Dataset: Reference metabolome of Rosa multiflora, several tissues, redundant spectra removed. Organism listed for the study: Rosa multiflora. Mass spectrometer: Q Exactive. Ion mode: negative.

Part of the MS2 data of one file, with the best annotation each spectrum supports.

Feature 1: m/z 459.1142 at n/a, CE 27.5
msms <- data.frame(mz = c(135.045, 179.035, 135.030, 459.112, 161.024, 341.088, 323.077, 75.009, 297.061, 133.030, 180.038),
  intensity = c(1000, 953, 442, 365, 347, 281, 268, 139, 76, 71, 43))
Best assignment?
Ion C19H23O13-, likely [M-H]- of C19H24O13; structure open.
Peaks: 459.112 = precursor; 341.088 = C15H17O9-; 323.077 = C15H15O8-; 179.035 = C9H7O4-; 161.024 = C9H5O3-; 135.045 = C8H7O2-; 135.030 = C4H7O5-; 133.030 = C8H5O2-; 75.009 = C2H3O3-

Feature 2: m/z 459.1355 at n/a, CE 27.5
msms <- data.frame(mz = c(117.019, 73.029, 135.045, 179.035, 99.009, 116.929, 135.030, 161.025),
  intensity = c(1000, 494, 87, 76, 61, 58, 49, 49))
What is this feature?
Best ion formula, uncertain: C16H27O15-.
Peaks: 179.035 = C9H7O4-; 161.025 = C9H5O3-; 135.045 = C8H7O2-; 135.030 = C4H7O5-; 117.019 = C4H5O4-; 99.009 = C4H3O3-; 73.029 = C3H5O2-

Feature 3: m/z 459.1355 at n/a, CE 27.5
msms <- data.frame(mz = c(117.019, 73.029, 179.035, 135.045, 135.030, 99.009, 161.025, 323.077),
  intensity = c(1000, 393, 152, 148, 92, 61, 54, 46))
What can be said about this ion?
Best ion formula, uncertain: C16H27O15-.
Peaks: 323.077 = C15H15O8-; 179.035 = C9H7O4-; 161.025 = C9H5O3-; 135.045 = C8H7O2-; 135.030 = C4H7O5-; 117.019 = C4H5O4-; 99.009 = C4H3O3-; 73.029 = C3H5O2-

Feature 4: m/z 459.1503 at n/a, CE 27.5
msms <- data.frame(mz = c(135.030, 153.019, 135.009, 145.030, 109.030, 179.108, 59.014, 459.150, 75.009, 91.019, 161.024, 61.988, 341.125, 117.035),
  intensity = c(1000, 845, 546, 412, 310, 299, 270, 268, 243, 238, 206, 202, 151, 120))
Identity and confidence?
Composition C20H27O12-; not identified further.
Peaks: 459.150 = precursor; 341.125 = C16H21O8-; 179.108 = C11H15O2-; 161.024 = C9H5O3-; 153.019 = C7H5O4-; 145.030 = C9H5O2-; 135.030 = C4H7O5-; 117.035 = C8H5O-; 109.030 = C6H5O2-; 75.009 = C2H3O3-; 59.014 = C2H3O2-

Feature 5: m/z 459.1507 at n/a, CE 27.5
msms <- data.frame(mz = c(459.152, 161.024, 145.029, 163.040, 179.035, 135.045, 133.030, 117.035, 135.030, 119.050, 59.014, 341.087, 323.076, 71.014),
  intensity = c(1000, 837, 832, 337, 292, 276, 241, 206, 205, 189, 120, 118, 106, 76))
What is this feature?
Ion C20H27O12-, likely [M-H]- of C20H28O12; structure open.
Peaks: 459.152 = precursor; 341.087 = C15H17O9-; 179.035 = C9H7O4-; 163.040 = C9H7O3-; 161.024 = C9H5O3-; 145.029 = C9H5O2-; 135.045 = C8H7O2-; 135.030 = C4H7O5-; 133.030 = C8H5O2-; 119.050 = C8H7O-; 117.035 = C8H5O-; 71.014 = C3H3O2-; 59.014 = C2H3O2-
Chance of each structure for C20H28O12 [M-H]-: O=C(C=Cc1ccc(O)cc1)OCC1OC(OCC(O)C(O)C(O)CO)C(O)C(O)C1O (in silico) (0.22); none of these (0.78)

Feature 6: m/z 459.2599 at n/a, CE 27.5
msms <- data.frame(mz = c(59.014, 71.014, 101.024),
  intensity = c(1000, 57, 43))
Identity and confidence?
Composition C23H39O9-; not identified further.
Peaks: 101.024 = C4H5O3-; 71.014 = C3H3O2-; 59.014 = C2H3O2-

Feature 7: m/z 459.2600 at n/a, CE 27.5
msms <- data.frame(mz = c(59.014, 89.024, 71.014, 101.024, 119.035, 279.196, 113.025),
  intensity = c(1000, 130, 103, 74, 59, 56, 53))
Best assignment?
Ion C23H39O9-, likely [M-H]- of C23H40O9; structure open.
Peaks: 279.196 = C17H27O3-; 119.035 = C4H7O4-; 113.025 = C5H5O3-; 101.024 = C4H5O3-; 89.024 = C3H5O3-; 71.014 = C3H3O2-; 59.014 = C2H3O2-

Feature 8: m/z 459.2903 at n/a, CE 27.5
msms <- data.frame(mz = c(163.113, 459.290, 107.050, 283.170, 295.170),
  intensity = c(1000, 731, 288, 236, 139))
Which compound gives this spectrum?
Ion C31H39O3-, likely [M-H]- of C31H40O3; structure open.
Peaks: 459.290 = precursor; 295.170 = C20H23O2-; 283.170 = C19H23O2-; 163.113 = C11H15O-; 107.050 = C7H7O-
Chance of each structure for C31H40O3 [M-H]-: Cc1cc(Cc2cc(C)cc(C(C)(C)C)c2O)c(O)c(Cc2cc(C)cc(C(C)(C)C)c2O)c1 (0.48); CCCCc1cc(C)cc(Cc2cc(C)cc(Cc3cc(C)cc(CCCC)c3O)c2O)c1O (0.05); none of these (0.47)

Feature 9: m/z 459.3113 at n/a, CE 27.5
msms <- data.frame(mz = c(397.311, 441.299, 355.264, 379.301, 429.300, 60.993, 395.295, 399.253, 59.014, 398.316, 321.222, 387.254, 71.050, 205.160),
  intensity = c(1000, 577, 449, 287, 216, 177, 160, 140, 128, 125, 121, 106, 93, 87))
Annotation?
Ion C28H43O5-, likely [M-H]- of C28H44O5; structure open.
Peaks: 397.311 = C27H41O2- (loss of CH2O3); 395.295 = C27H39O2- (loss of CH2O2 + H2O); 387.254 = C24H35O4- (loss of C4H8O); 379.301 = C27H39O- (loss of CH4O4); 355.264 = C24H35O2-; 205.160 = C14H21O-; 71.050 = C4H7O-; 60.993 = CHO3-; 59.014 = C2H3O2-

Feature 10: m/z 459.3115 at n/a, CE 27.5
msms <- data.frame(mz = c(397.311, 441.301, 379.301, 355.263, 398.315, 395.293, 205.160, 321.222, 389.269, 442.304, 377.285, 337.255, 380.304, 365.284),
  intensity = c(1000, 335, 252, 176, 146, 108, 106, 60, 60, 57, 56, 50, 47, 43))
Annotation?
Ion C28H43O5-, likely [M-H]- of C28H44O5; structure open.
Peaks: 441.301 = C28H41O4- (loss of H2O); 397.311 = C27H41O2- (loss of CH2O3); 379.301 = C27H39O- (loss of CH4O4); 377.285 = C27H37O- (loss of CH6O4); 337.255 = C24H33O-; 205.160 = C14H21O-

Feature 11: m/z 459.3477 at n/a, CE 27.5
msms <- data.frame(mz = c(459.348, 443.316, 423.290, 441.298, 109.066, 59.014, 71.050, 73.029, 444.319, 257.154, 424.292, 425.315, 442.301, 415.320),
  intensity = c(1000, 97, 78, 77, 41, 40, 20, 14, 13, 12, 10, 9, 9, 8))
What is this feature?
Composition C29H47O4-; not identified further.
Peaks: 459.348 = precursor; 443.316 = C28H43O4- (loss of CH4); 257.154 = C17H21O2-; 109.066 = C7H9O-; 73.029 = C3H5O2-; 71.050 = C4H7O-; 59.014 = C2H3O2-

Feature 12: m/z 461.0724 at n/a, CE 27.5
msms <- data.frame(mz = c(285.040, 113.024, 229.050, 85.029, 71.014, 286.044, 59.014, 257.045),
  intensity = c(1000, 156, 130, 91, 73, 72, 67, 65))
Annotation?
Kaempferol 3-glucuronide, C21H18O12, [M-H]-, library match (level 2). SMILES c1cc(O)ccc1-c1oc2cc(O)cc(O)c2c(=O)c1OC1OC(C(=O)O)C(O)C(O)C1O A positional isomer or stereoisomer could give the same spectrum.
Peaks: 285.040 = C15H9O6-; 257.045 = C14H9O5-; 229.050 = C13H9O4-; 113.024 = C5H5O3-; 85.029 = C4H5O2-; 71.014 = C3H3O2-; 59.014 = C2H3O2-

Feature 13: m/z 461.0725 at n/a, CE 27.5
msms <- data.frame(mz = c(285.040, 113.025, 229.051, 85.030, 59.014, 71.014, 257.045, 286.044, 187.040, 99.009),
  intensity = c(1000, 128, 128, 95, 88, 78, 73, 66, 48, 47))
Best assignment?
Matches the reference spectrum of Kaempferol 3-glucuronide. Formula C21H18O12, ion [M-H]-, structure c12c(O)cc(O)cc1oc(-c1ccc(O)cc1)c(OC1OC(C(=O)O)C(O)C(O)C1O)c2=O. Regioisomers cannot be ruled out by MS2.
Peaks: 285.040 = C15H9O6-; 257.045 = C14H9O5-; 229.051 = C13H9O4-; 187.040 = C11H7O3-; 113.025 = C5H5O3-; 99.009 = C4H3O3-; 85.030 = C4H5O2-; 71.014 = C3H3O2-; 59.014 = C2H3O2-

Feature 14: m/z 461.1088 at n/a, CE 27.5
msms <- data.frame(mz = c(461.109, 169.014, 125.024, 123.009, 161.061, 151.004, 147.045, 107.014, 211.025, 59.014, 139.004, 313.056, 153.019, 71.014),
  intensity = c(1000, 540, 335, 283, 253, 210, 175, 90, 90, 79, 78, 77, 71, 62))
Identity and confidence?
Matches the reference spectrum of [(2S,3R,4S,5S,6R)-3,4,5-trihydroxy-6-[[(E)-3-phenylprop-2-enoyl]oxymethyl]oxan-2-yl] 3,4,5-trihydroxybenzoate. Formula C22H22O11, ion [M-H]-, structure O=C(C=Cc1ccccc1)OCC1OC(OC(=O)c2cc(O)c(O)c(O)c2)C(O)C(O)C1O. Regioisomers cannot be ruled out by MS2.
Peaks: 461.109 = precursor; 313.056 = C13H13O9-; 211.025 = C9H7O6-; 169.014 = C7H5O5-; 161.061 = C10H9O2-; 153.019 = C7H5O4-; 147.045 = C9H7O2-; 125.024 = C6H5O3-; 71.014 = C3H3O2-; 59.014 = C2H3O2-

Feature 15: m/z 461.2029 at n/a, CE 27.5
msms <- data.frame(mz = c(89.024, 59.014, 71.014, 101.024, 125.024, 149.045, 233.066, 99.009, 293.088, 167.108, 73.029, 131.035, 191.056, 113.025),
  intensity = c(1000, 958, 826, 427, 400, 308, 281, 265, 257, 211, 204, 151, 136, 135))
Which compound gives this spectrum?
Composition C21H33O11-; not identified further.
Peaks: 293.088 = C11H17O9-; 233.066 = C9H13O7-; 191.056 = C7H11O6-; 167.108 = C10H15O2-; 149.045 = C5H9O5-; 131.035 = C5H7O4-; 125.024 = C6H5O3-; 113.025 = C5H5O3-; 101.024 = C4H5O3-; 99.009 = C4H3O3-; 89.024 = C3H5O3-; 73.029 = C3H5O2-; 71.014 = C3H3O2-; 59.014 = C2H3O2-

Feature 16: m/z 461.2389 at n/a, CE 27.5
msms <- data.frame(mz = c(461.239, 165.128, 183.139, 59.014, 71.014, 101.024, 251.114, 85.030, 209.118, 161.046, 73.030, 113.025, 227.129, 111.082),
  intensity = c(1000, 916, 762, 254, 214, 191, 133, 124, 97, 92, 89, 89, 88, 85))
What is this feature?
Ion C22H37O10-, likely [M-H]- of C22H38O10; structure open.
Peaks: 461.239 = precursor; 251.114 = C10H19O7-; 227.129 = C12H19O4-; 209.118 = C12H17O3-; 183.139 = C11H19O2-; 165.128 = C11H17O-; 161.046 = C6H9O5-; 113.025 = C5H5O3-; 111.082 = C7H11O-; 101.024 = C4H5O3-; 85.030 = C4H5O2-; 73.030 = C3H5O2-; 71.014 = C3H3O2-; 59.014 = C2H3O2-

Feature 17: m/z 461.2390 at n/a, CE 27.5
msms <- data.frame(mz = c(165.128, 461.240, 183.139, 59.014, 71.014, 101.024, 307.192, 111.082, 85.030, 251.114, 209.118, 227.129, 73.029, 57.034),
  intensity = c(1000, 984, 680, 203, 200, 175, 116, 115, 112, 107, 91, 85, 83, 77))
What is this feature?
Ion C22H37O10-, likely [M-H]- of C22H38O10; structure open.
Peaks: 461.240 = precursor; 307.192 = C18H27O4-; 251.114 = C10H19O7-; 227.129 = C12H19O4-; 209.118 = C12H17O3-; 183.139 = C11H19O2-; 165.128 = C11H17O-; 111.082 = C7H11O-; 101.024 = C4H5O3-; 85.030 = C4H5O2-; 73.029 = C3H5O2-; 71.014 = C3H3O2-; 59.014 = C2H3O2-; 57.034 = C3H5O-

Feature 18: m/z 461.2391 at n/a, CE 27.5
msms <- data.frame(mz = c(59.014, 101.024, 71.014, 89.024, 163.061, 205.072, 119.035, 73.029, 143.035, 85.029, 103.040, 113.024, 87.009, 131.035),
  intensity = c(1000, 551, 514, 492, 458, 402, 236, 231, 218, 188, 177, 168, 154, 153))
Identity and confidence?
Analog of Geranyl 6-O-alpha-L-arabinofuranosyl-beta-D-glucopyranoside (CC(C)=CCCC(C)=CCOC1OC(COC2OC(CO)C(O)C2O)C(O)C(O)C1O); mass difference +14.0157, +CH2. That gives C22H38O10 ([M-H]-). The formula is firmer than the structure.
Peaks: 205.072 = C8H13O6-; 163.061 = C6H11O5-; 143.035 = C6H7O4-; 131.035 = C5H7O4-; 119.035 = C4H7O4-; 113.024 = C5H5O3-; 103.040 = C4H7O3-; 101.024 = C4H5O3-; 89.024 = C3H5O3-; 87.009 = C3H3O3-; 85.029 = C4H5O2-; 73.029 = C3H5O2-; 71.014 = C3H3O2-; 59.014 = C2H3O2-

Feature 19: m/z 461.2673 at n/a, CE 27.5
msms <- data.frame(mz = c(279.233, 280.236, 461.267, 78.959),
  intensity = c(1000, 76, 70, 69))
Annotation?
Ion C23H42O7P-, likely [M-H]- of C23H43O7P; structure open.
Peaks: 461.267 = precursor; 279.233 = C18H31O2-; 78.959 = O3P-
Chance of each structure for C23H43O7P [M-H]-: CCCCCC=CCC=CCCCCCCCC(=O)OCC(O)COP(=O)(O)OCC (0.50); CCCCCC=CCC=CCCCCCCCC(=O)OC(CO)COP(=O)(O)OCC (in silico) (0.04); none of these (0.46)

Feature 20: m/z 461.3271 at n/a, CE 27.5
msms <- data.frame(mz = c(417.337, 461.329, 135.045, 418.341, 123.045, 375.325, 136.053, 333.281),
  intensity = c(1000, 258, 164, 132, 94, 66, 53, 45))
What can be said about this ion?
Ion C28H45O5-, likely [M-H]- of C28H46O5; structure open.
Peaks: 461.329 = precursor; 417.337 = C27H45O3- (loss of CO2); 333.281 = C22H37O2-; 135.045 = C8H7O2-; 123.045 = C7H7O2-
